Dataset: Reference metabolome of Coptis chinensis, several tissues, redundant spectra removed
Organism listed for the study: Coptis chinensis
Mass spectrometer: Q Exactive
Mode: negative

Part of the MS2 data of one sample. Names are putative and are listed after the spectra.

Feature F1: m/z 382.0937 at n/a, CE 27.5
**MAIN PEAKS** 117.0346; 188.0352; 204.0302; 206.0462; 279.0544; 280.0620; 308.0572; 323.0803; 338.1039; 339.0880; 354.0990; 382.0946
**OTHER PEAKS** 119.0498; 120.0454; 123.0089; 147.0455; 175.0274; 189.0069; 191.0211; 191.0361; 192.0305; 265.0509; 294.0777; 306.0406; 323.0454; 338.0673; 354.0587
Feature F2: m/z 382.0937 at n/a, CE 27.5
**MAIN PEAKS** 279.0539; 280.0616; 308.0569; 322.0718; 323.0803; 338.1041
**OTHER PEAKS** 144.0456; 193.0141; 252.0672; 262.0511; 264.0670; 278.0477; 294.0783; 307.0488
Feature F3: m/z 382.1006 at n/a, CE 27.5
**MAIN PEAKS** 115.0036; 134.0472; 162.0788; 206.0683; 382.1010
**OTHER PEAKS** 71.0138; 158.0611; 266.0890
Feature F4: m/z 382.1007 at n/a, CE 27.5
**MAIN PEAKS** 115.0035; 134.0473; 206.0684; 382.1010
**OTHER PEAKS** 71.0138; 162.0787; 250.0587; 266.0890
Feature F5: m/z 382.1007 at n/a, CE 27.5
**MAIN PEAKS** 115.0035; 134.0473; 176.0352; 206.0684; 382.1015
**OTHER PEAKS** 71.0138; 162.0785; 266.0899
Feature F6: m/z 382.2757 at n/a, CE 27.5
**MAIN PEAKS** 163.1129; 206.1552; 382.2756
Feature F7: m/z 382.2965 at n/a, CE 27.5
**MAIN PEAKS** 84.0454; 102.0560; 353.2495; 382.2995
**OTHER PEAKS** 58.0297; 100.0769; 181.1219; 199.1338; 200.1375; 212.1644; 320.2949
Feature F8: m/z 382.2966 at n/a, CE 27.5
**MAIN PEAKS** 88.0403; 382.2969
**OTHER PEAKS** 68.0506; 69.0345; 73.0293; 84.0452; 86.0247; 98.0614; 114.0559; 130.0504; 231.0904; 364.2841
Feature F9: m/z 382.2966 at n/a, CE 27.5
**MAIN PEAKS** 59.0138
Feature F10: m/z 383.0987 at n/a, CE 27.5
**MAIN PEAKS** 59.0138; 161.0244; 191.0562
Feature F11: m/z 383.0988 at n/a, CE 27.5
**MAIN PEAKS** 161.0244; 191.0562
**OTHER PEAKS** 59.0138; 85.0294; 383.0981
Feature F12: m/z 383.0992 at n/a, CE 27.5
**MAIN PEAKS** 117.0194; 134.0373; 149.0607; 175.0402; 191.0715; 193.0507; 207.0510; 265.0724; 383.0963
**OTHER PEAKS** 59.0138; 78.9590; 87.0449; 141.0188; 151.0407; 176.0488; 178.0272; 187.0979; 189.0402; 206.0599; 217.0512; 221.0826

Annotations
F1 (382.0937): The ion is C20H16NO7-.
Peaks: 382.0946 precursor | 354.0990 C19H16NO6- (loss of CO) | 339.0880 C19H15O6- (loss of HNCO) | 338.1039 C19H16NO5- (loss of CO2) | 338.0673 C18H12NO6- (loss of C2H4O) | 323.0803 C18H13NO5-• | 308.0572 C17H10NO5- (loss of C3H6O2) | 294.0777 C17H12NO4- (loss of C3H4O3) | 280.0620 C16H10NO4- (loss of C4H6O3) | 279.0544 C16H9NO4-• | 265.0509 C16H9O4- (loss of C4H7NO3) | 206.0462 C10H8NO4- (loss of C10H8O3) | 204.0302 C10H6NO4- (loss of C10H10O3) | 191.0361 C10H7O4- (loss of C10H9NO3) | 188.0352 C10H6NO3- (loss of C10H10O4) | 147.0455 C9H7O2- | 120.0454 C7H6NO- | 119.0498 C8H7O- | 117.0346 C8H5O-
F2 (382.0937): The ion is C20H16NO7-. Confidence 0.98.
Peaks: 338.1041 C19H16NO5- (loss of CO2) | 323.0803 C18H13NO5-• | 322.0718 C18H12NO5- (loss of C2H4O2) | 308.0569 C17H10NO5- (loss of C3H6O2) | 294.0783 C17H12NO4- (loss of C3H4O3) | 280.0616 C16H10NO4- (loss of C4H6O3) | 279.0539 C16H9NO4-• | 264.0670 C16H10NO3- (loss of C4H6O4) | 252.0672 C15H10NO3- (loss of C5H6O4) | 193.0141 C9H5O5- (loss of C11H11NO2) | 144.0456 C9H6NO-
F3 (382.1006): Putatively S-N6-succinyladenosine (C14H17N5O8, [M-H]-): O=C(O)CC(Nc1ncnc2c1ncn2C1OC(CO)C(O)C1O)C(=O)O. Class: Nucleosides, nucleotides, and analogues / Purine nucleosides.
Peaks: 382.1010 precursor | 206.0683 C8H8N5O2- (loss of C6H8O6) | 162.0788 C7H8N5- | 134.0472 C5H4N5- deprotonated adenine | 115.0036 C4H3O4- from *C(CC(=O)O)C(=O)O | 71.0138 C3H3O2-
F4 (382.1007): C14H17N5O8, seen as [M-H]-. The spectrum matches S-N6-succinyladenosine, O=C(O)CC(Nc1ncnc2c1ncn2C1OC(CO)C(O)C1O)C(=O)O (MSI level 2). Class: Nucleosides, nucleotides, and analogues > Purine nucleosides.
Peaks: 382.1010 precursor | 250.0587 C9H8N5O4- from *n1cnc2c(NC(CC(=O)O)C(=O)O)ncnc21 | 206.0684 C8H8N5O2- (loss of C6H8O6) | 162.0787 C7H8N5- | 134.0473 C5H4N5- deprotonated adenine | 115.0035 C4H3O4- from *C(CC(=O)O)C(=O)O | 71.0138 C3H3O2-
F5 (382.1007): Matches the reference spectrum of S-N6-succinyladenosine. Formula C14H17N5O8, ion [M-H]-, structure O=C(O)CC(Nc1ncnc2c1ncn2C1OC(CO)C(O)C1O)C(=O)O. Belongs to Purine nucleosides.
Peaks: 382.1015 precursor | 266.0899 C10H12N5O4- from *Nc1ncnc2c1ncn2C1OC(CO)C(O)C1O | 206.0684 C8H8N5O2- (loss of C6H8O6) | 162.0785 C7H8N5- | 134.0473 C5H4N5- deprotonated adenine | 115.0035 C4H3O4- from *C(CC(=O)O)C(=O)O | 71.0138 C3H3O2-
F6 (382.2757): Likely formula C25H37NO2 ([M-H]-, ion C25H36NO2-). Likely class: Benzene and substituted derivatives. Confidence 0.98.
Peaks: 382.2756 precursor | 206.1552 C13H20NO- (loss of C12H16O) | 163.1129 C11H15O-
F7 (382.2965): Unassigned.
F8 (382.2966): Likely formula C22H41NO4 ([M-H]-, ion C22H40NO4-).
Peaks: 382.2969 precursor | 130.0504 C5H8NO3- | 114.0559 C5H8NO2- | 98.0614 C5H8NO- | 88.0403 C3H6NO2- | 86.0247 C3H4NO2- | 84.0452 C4H6NO- | 73.0293 C3H5O2- | 69.0345 C4H5O- | 68.0506 C4H6N-
F9 (382.2966): The ion is C22H40NO4-.
Peaks: 59.0138 C2H3O2-
F10 (383.0987): Likely formula C17H20O10 ([M-H]-, ion C17H19O10-). Likely class: Organooxygen compounds. Confidence 0.96.
Peaks: 191.0562 C7H11O6- (loss of C10H8O4) | 161.0244 C9H5O3- | 59.0138 C2H3O2-
F11 (383.0988): Likely formula C17H20O10 ([M-H]-, ion C17H19O10-). Likely class: Organooxygen compounds. Confidence 0.96.
Peaks: 383.0981 precursor | 191.0562 C7H11O6- (loss of C10H8O4) | 161.0244 C9H5O3- | 59.0138 C2H3O2-
F12 (383.0992): The ion is C17H19O10-. Likely class: Cinnamic acids and derivatives.
Peaks: 383.0963 precursor | 265.0724 C13H13O6- (loss of C4H6O4) | 221.0826 C12H13O4- (loss of C5H6O6) | 217.0512 C12H9O4- (loss of C5H10O6) | 207.0510 C7H11O7- (loss of C10H8O3) | 193.0507 C10H9O4- (loss of C7H10O6) | 191.0715 C11H11O3- (loss of C6H8O7) | 189.0402 C7H9O6- (loss of C10H10O4) | 175.0402 C10H7O3- | 149.0607 C9H9O2- | 134.0373 C8H6O2-• | 117.0194 C4H5O4- | 59.0138 C2H3O2-
